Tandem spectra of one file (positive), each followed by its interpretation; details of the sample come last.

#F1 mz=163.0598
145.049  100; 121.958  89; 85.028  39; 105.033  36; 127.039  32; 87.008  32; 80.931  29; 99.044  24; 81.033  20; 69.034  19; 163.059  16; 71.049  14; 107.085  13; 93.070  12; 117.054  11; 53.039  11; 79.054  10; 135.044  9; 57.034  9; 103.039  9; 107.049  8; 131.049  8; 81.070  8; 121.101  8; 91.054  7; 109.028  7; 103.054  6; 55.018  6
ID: Ion formula C6H11O5+; adduct and structure open. Retention time: 181 s.
Assigned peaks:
163.059 C6H11O5+ (precursor)
145.049 C6H9O4+
127.039 C6H7O3+
117.054 C5H9O3+
109.028 C6H5O2+
103.039 C4H7O3+
99.044 C5H7O2+
87.008 C3H3O3+
85.028 C4H5O2+
81.033 C5H5O+
71.049 C4H7O+
69.034 C4H5O+
57.034 C3H5O+
55.018 C3H3O+
53.039 C4H5+

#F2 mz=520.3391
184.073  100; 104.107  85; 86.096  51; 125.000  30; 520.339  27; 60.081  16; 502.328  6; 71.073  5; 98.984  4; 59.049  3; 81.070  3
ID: [M+H]+ of LPC 18:2, C26H50NO7P (rule-based lipid annotation). Retention time: 183 s.
Assigned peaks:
520.339 C26H51NO7P+ (precursor)
502.328 C26H49NO6P+
184.073 C5H15NO4P+
125.000 C2H6O4P+
104.107 C5H14NO+
86.096 C5H12N+
60.081 C3H10N+

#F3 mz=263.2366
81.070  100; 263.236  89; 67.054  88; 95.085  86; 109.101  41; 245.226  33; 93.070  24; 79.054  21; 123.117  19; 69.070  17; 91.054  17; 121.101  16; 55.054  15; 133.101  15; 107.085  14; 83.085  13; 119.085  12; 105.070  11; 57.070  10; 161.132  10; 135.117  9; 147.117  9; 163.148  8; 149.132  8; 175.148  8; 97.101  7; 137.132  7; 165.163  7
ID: Ion formula C18H31O+; adduct and structure open. Class: Fatty Acyls. Retention time: 187 s.
Assigned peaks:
263.236 C18H31O+ (precursor)
245.226 C18H29+
175.148 C13H19+
165.163 C12H21+
163.148 C12H19+
161.132 C12H17+
149.132 C11H17+
147.117 C11H15+
137.132 C10H17+
135.117 C10H15+
133.101 C10H13+
123.117 C9H15+
121.101 C9H13+
119.085 C9H11+
109.101 C8H13+
107.085 C8H11+
105.070 C8H9+
97.101 C7H13+
95.085 C7H11+
93.070 C7H9+
91.054 C7H7+
83.085 C6H11+
81.070 C6H9+
79.054 C6H7+
69.070 C5H9+
67.054 C5H7+
57.070 C4H9+
55.054 C4H7+

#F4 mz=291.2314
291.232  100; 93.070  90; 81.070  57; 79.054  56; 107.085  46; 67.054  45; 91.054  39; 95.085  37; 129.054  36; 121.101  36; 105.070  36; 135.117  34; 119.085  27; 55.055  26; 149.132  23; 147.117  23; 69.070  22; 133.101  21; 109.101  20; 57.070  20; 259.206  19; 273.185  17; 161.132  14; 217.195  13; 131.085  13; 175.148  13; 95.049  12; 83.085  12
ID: Ion formula C19H31O2+; adduct and structure open. Class: Fatty Acyls. Retention time: 180 s.
Assigned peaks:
291.232 C19H31O2+ (precursor)
259.206 C18H27O+
217.195 C16H25+
175.148 C13H19+
161.132 C12H17+
149.132 C11H17+
147.117 C11H15+
135.117 C10H15+
133.101 C10H13+
131.085 C10H11+
121.101 C9H13+
119.085 C9H11+
109.101 C8H13+
107.085 C8H11+
105.070 C8H9+
95.085 C7H11+
95.049 C6H7O+
93.070 C7H9+
91.054 C7H7+
83.085 C6H11+
81.070 C6H9+
79.054 C6H7+
69.070 C5H9+
67.054 C5H7+
57.070 C4H9+
55.055 C4H7+

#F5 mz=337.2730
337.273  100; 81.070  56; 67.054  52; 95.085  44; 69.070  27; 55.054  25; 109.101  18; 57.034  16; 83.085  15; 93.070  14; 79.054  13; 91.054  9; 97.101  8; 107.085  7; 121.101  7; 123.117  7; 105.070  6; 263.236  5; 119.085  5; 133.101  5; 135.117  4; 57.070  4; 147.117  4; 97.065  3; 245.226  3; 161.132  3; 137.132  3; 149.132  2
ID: Ion formula C21H37O3+; adduct and structure open. Retention time: 187 s.
Assigned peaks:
337.273 C21H37O3+ (precursor)
263.236 C18H31O+
245.226 C18H29+
161.132 C12H17+
149.132 C11H17+
147.117 C11H15+
137.132 C10H17+
135.117 C10H15+
133.101 C10H13+
123.117 C9H15+
121.101 C9H13+
119.085 C9H11+
109.101 C8H13+
107.085 C8H11+
105.070 C8H9+
97.101 C7H13+
97.065 C6H9O+
95.085 C7H11+
93.070 C7H9+
91.054 C7H7+
83.085 C6H11+
81.070 C6H9+
79.054 C6H7+
69.070 C5H9+
67.054 C5H7+
57.070 C4H9+
57.034 C3H5O+
55.054 C4H7+

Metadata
Sample origin: Mus musculus
Mass spectrometer: Q Exactive
Study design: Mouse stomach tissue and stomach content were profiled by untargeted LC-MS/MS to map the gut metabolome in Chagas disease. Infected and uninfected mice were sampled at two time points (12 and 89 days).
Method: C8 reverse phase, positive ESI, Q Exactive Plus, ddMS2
Material: stomach tissue
Dataset: Mice GIMap Stomach Positive
